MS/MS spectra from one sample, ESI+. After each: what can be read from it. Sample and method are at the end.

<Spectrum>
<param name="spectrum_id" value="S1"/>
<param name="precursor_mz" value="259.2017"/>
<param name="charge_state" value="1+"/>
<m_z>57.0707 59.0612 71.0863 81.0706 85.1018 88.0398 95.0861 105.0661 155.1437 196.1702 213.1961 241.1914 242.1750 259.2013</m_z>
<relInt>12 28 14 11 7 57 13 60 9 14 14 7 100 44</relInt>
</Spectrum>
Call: Main product ions: 242.1750 C13H24NO3+, 105.0661 C3H9N2O2+, 88.0398 C3H6NO2+, 59.0612 C2H7N2+. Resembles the [M+H]+ spectrum of Asn-C10:0 (CCCCCCCCCC(=O)NC(CC(N)=O)C(=O)O, m/z 287.1965); the precursor differs by -CO. 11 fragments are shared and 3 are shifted. Formula C13H26N2O3, [M+H]+. The link is tentative. RT = 4.0 min CE 40.

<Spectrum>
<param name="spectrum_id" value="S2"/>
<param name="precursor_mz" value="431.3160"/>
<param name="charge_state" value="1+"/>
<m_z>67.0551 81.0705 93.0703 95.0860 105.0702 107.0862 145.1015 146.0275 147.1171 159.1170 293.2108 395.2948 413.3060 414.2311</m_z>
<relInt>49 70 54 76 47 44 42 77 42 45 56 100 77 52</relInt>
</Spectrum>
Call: Main product ions: 413.3060 C27H41O3+, 395.2948 C27H39O2+, 293.2108 C18H29O3+, 95.0860 C7H11+, 93.0703 C7H9+, 81.0705 C6H9+. Composition C27H43O4+; not identified further. (p = 0.99). RT = 4.0 min CE 40.

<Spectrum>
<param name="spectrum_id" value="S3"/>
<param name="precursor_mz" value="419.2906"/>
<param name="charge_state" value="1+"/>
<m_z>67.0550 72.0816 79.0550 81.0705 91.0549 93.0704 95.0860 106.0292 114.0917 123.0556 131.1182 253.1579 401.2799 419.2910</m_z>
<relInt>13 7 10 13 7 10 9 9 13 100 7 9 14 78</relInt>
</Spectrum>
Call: Main product ions: 401.2799 C24H37N2O3+, 123.0556 C6H7N2O+, 114.0917 C6H12NO+, 81.0705 C6H9+, 79.0550 C6H7+, 67.0550 C5H7+. Precursor ion composition C24H39N2O4+; no structure assigned. RT = 4.0 min CE 40.

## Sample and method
Organism: Mus musculus
Acquired on: ABI Sciex 5600 TripleTOF
Run details: material: Feces; treatment: ovariectomy plus saline injection; chromatography: Reversed phase; ACQUITY UPLC BEH C18 (100 x 2.1mm,1.7um); sample source: feces
Project: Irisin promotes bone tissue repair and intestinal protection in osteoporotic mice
